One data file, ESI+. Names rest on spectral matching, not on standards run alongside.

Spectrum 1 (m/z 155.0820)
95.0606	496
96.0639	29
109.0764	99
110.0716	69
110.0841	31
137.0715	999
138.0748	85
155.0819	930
Likely formula C7H10N2O2 ([M+H]+, ion C7H11N2O2+). Eluted at 0.3 min.
Assigned peaks: 95.0606 C5H7N2+ | 109.0764 C6H9N2+ | 137.0715 C7H9N2O+ | 155.0819 C7H11N2O2+ (precursor)
Candidates for C7H10N2O2 [M+H]+, with the chance of each: 3-(1-methylimidazol-4-yl)propanoic acid, Cn1cnc(CCC(=O)O)c1: 0.10 | other: 0.90

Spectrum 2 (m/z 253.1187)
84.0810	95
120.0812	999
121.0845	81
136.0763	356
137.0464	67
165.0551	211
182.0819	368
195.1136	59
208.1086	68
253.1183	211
Likely formula C12H16N2O4 ([M+H]+, ion C12H17N2O4+). Class: Carboxylic acids and derivatives. Eluted at 0.4 min.
Assigned peaks: 84.0810 C5H10N+ | 120.0812 C8H10N+ | 136.0763 C8H10NO+ | 165.0551 C9H9O3+ | 182.0819 C9H12NO3+ | 195.1136 C10H15N2O2+ | 253.1183 C12H17N2O4+ (precursor)
Candidates for C12H16N2O4 [M+H]+, with the chance of each: CC(N)C(=O)NC(Cc1ccc(O)cc1)C(=O)O: 0.43 | CNCC(=O)NC(Cc1ccc(O)cc1)C(=O)O: 0.08 | H-Beta-Ala-Tyr-OH, NCCC(=O)NC(Cc1ccc(O)cc1)C(=O)O: 0.05 | other: 0.44

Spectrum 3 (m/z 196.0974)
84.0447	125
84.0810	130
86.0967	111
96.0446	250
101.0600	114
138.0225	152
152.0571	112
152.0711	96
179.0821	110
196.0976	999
The ion is C10H14NO3+. Eluted at 0.3 min.
Assigned peaks: 84.0447 C4H6NO+ | 84.0810 C5H10N+ | 96.0446 C5H6NO+ | 101.0600 C5H9O2+ | 152.0711 C8H10NO2+ | 196.0976 C10H14NO3+ (precursor)

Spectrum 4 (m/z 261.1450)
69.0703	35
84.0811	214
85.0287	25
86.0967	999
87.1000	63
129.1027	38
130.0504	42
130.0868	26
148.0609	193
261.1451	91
[M+H]+, C11H20N2O5, CC(C)CC(N)C(=O)NC(CCC(=O)O)C(=O)O, Leu-Glu [level 2] Regioisomers cannot be ruled out by MS2. Belongs to Organic acids and derivatives / Carboxylic acids and derivatives. Eluted at 0.4 min.
Assigned peaks: 69.0703 C5H9+ | 84.0811 C5H10N+ | 85.0287 C4H5O2+ | 86.0967 C5H12N+ | 129.1027 C6H13N2O+ | 130.0504 C5H8NO3+ | 130.0868 C6H12NO2+ | 148.0609 C5H10NO4+ | 261.1451 C11H21N2O5+ (precursor)

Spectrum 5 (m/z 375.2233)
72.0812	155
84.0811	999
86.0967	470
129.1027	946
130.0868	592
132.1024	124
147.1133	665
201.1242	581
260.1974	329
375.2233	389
Likely formula C16H30N4O6 ([M+H]+, ion C16H31N4O6+). Class: Polypeptides. Eluted at 0.3 min.
Assigned peaks: 72.0812 C4H10N+ | 84.0811 C5H10N+ | 86.0967 C5H12N+ | 129.1027 C6H13N2O+ | 130.0868 C6H12NO2+ | 132.1024 C6H14NO2+ | 147.1133 C6H15N2O2+ | 201.1242 C9H17N2O3+ | 260.1974 C12H26N3O3+ | 375.2233 C16H31N4O6+ (precursor)
Candidates for C16H30N4O6 [M+H]+, with the chance of each: aspartylleucyllysine, CC(C)CC(NC(=O)C(N)CC(=O)O)C(=O)NC(CCCCN)C(=O)O: 0.27 | aspartylisoleucyllysine, CCC(C)C(NC(=O)C(N)CC(=O)O)C(=O)NC(CCCCN)C(=O)O: 0.06 | leucylaspartyllysine, CC(C)CC(N)C(=O)NC(CC(=O)O)C(=O)NC(CCCCN)C(=O)O: 0.04 | other: 0.63

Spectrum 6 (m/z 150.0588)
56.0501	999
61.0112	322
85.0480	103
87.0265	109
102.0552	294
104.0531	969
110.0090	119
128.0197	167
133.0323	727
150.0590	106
[M+H]+, C5H11NO2S, CSCCC(N)C(=O)O, Methionine [level 2]. Compound class: Carboxylic acids and derivatives. Eluted at 0.3 min.
Assigned peaks: 56.0501 C3H6N+ | 61.0112 C2H5S+ | 87.0265 C4H7S+ | 102.0552 C4H8NO2+ | 104.0531 C4H10NS+ | 133.0323 C5H9O2S+ | 150.0590 C5H12NO2S+ (precursor)

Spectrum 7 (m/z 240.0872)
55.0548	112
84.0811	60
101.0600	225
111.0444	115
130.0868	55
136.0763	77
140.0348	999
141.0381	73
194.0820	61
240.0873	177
The ion is C11H14NO5+. Class: Pyridines and derivatives. Eluted at 0.4 min.
Assigned peaks: 55.0548 C4H7+ | 84.0811 C5H10N+ | 101.0600 C5H9O2+ | 111.0444 C6H7O2+ | 136.0763 C8H10NO+ | 140.0348 C6H6NO3+ | 194.0820 C10H12NO3+ | 240.0873 C11H14NO5+ (precursor)

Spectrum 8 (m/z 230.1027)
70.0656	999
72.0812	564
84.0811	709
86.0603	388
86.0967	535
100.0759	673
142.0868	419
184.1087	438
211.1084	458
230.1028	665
The ion is C10H16NO5+. Eluted at 0.4 min.
Assigned peaks: 70.0656 C4H8N+ | 72.0812 C4H10N+ | 84.0811 C5H10N+ | 86.0603 C4H8NO+ | 86.0967 C5H12N+ | 100.0759 C5H10NO+ | 142.0868 C7H12NO2+ | 230.1028 C10H16NO5+ (precursor)

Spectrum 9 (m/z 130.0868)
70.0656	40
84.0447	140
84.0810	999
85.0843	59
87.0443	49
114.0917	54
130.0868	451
Likely formula C6H11NO2 ([M+H]+, ion C6H12NO2+). Class: Carboxylic acids and derivatives. Eluted at 0.3 min.
Assigned peaks: 70.0656 C4H8N+ | 84.0447 C4H6NO+ | 84.0810 C5H10N+ | 87.0443 C4H7O2+ | 130.0868 C6H12NO2+ (precursor)
Candidates for C6H11NO2 [M+H]+, with the chance of each: Pipecolic acid, O=C(O)C1CCCCN1: 0.34 | other: 0.66

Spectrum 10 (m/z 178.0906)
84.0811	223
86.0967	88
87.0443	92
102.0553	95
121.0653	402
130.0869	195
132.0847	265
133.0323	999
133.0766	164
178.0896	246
Likely formula C7H15NO2S ([M+H]+, ion C7H16NO2S+). Class: Carboxylic acids and derivatives. Eluted at 0.4 min.
Assigned peaks: 84.0811 C5H10N+ | 86.0967 C5H12N+ | 87.0443 C4H7O2+ | 102.0553 C4H8NO2+ | 130.0869 C6H12NO2+ | 132.0847 C6H14NS+ | 133.0323 C5H9O2S+ | 178.0896 C7H16NO2S+ (precursor)
Candidates for C7H15NO2S [M+H]+, with the chance of each: 2-(dimethylamino)-4-methylsulfanylbutanoic acid, CSCCC(C(=O)O)N(C)C: 0.35 | 2-(ethylamino)-4-methylsulfanylbutanoic acid, CCNC(CCSC)C(=O)O: 0.06 | other: 0.59

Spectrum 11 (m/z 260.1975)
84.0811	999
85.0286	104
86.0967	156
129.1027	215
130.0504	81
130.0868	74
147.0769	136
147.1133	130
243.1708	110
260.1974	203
The ion is C12H26N3O3+. Class: Carboxylic acids and derivatives. Eluted at 0.3 min.
Assigned peaks: 84.0811 C5H10N+ | 85.0286 C4H5O2+ | 86.0967 C5H12N+ | 129.1027 C6H13N2O+ | 130.0504 C5H8NO3+ | 130.0868 C6H12NO2+ | 147.0769 C5H11N2O3+ | 147.1133 C6H15N2O2+ | 243.1708 C12H23N2O3+ | 260.1974 C12H26N3O3+ (precursor)

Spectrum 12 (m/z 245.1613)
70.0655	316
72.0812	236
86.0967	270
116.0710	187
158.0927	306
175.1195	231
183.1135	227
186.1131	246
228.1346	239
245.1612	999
C10H20N4O3, [M+H]+: C4:0 N-Acyl Arginine or an isomer (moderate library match). CCCC(=O)NC(CCCN=C(N)N)C(=O)O. Eluted at 0.4 min.
Assigned peaks: 70.0655 C4H8N+ | 72.0812 C4H10N+ | 116.0710 C5H10NO2+ | 158.0927 C6H12N3O2+ | 175.1195 C6H15N4O2+ | 186.1131 C9H16NO3+ | 228.1346 C10H18N3O3+ | 245.1612 C10H21N4O3+ (precursor)

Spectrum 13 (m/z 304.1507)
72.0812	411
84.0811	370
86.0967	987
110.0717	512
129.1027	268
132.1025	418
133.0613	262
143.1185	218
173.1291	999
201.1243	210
Likely formula C12H21N3O6 ([M+H]+, ion C12H22N3O6+). Eluted at 0.4 min.
Assigned peaks: 72.0812 C4H10N+ | 84.0811 C5H10N+ | 86.0967 C5H12N+ | 110.0717 C5H8N3+ | 129.1027 C6H13N2O+ | 132.1025 C6H14NO2+ | 133.0613 C4H9N2O3+ | 143.1185 C7H15N2O+ | 173.1291 C8H17N2O2+ | 201.1243 C9H17N2O3+

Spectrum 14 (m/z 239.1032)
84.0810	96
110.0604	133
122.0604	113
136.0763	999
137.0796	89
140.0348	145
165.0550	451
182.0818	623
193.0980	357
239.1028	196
Formula C11H14N2O4, ion [M+H]+. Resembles Gly-Tyr (c1cc(CC(NC(=O)CN)C(=O)O)ccc1O) but not peak for peak; possibly an isomer. Compound class: Carboxylic acids and derivatives. Eluted at 0.5 min.
Assigned peaks: 84.0810 C5H10N+ | 136.0763 C8H10NO+ | 140.0348 C6H6NO3+ | 165.0550 C9H9O3+ | 182.0818 C9H12NO3+ | 193.0980 C10H13N2O2+ | 239.1028 C11H15N2O4+ (precursor)

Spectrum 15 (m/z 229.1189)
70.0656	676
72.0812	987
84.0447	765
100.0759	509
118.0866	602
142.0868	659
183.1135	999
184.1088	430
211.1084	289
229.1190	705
The ion is C10H17N2O4+. Class: Carboxylic acids and derivatives. Eluted at 0.4 min.
Assigned peaks: 70.0656 C4H8N+ | 72.0812 C4H10N+ | 84.0447 C4H6NO+ | 100.0759 C5H10NO+ | 118.0866 C5H12NO2+ | 142.0868 C7H12NO2+ | 183.1135 C9H15N2O2+ | 211.1084 C10H15N2O3+ | 229.1190 C10H17N2O4+ (precursor)

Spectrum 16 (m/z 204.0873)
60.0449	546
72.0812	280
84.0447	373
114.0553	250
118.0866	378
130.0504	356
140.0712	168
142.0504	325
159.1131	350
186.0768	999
The ion is C8H14NO5+. Eluted at 0.3 min.
Assigned peaks: 60.0449 C2H6NO+ | 72.0812 C4H10N+ | 84.0447 C4H6NO+ | 114.0553 C5H8NO2+ | 118.0866 C5H12NO2+ | 130.0504 C5H8NO3+ | 140.0712 C7H10NO2+ | 142.0504 C6H8NO3+ | 186.0768 C8H12NO4+

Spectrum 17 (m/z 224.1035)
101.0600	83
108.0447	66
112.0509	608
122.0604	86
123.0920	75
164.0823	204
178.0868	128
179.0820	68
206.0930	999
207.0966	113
Likely formula C10H13N3O3 ([M+H]+, ion C10H14N3O3+). Eluted at 0.5 min.
Assigned peaks: 101.0600 C5H9O2+ | 108.0447 C6H6NO+ | 112.0509 C4H6N3O+ | 122.0604 C7H8NO+ | 123.0920 C7H11N2+ | 164.0823 C8H10N3O+ | 179.0820 C9H11N2O2+ | 206.0930 C10H12N3O2+

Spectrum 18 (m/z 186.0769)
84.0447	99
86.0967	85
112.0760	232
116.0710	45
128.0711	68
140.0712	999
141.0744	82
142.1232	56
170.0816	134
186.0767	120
The ion is C8H12NO4+. Eluted at 0.4 min.
Assigned peaks: 84.0447 C4H6NO+ | 86.0967 C5H12N+ | 112.0760 C6H10NO+ | 116.0710 C5H10NO2+ | 128.0711 C6H10NO2+ | 140.0712 C7H10NO2+ | 186.0767 C8H12NO4+ (precursor)

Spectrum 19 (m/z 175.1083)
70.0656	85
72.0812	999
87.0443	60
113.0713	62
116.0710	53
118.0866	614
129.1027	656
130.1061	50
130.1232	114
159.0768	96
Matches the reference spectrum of Gly-Val. Formula C7H14N2O3, ion [M+H]+, structure CC(C)C(NC(=O)CN)C(=O)O. Compound class: Organic acids and derivatives > Carboxylic acids and derivatives. Eluted at 0.4 min.
Assigned peaks: 70.0656 C4H8N+ | 72.0812 C4H10N+ valine immonium | 87.0443 C4H7O2+ | 113.0713 C5H9N2O+ | 116.0710 C5H10NO2+ (piece *NC(C(=O)O)C(C)C) | 118.0866 C5H12NO2+ (piece *NC(C(=O)O)C(C)C) | 129.1027 C6H13N2O+ | 159.0768 C6H11N2O3+

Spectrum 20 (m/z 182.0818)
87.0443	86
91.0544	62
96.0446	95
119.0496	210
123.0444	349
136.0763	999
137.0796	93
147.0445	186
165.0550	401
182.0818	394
C9H11NO3, seen as [M+H]+. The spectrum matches Tyrosine, NC(Cc1ccc(O)cc1)C(=O)O (MSI level 2). Belongs to Organic acids and derivatives > Carboxylic acids and derivatives. Eluted at 0.3 min.
Assigned peaks: 91.0544 C7H7+ | 119.0496 C8H7O+ | 123.0444 C7H7O2+ | 136.0763 C8H10NO+ | 147.0445 C9H7O2+ | 165.0550 C9H9O3+ | 182.0818 C9H12NO3+ (precursor)

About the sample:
Organism or sample type: Homo sapiens
Acquired on: Q Exactive
Preparation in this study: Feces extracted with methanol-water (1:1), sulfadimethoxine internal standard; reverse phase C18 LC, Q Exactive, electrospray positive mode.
Extract: methanol-water (1:1)
Method: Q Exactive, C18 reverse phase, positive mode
Treatment: omnivore diet
Material: feces
Material form: lyophilized
Project: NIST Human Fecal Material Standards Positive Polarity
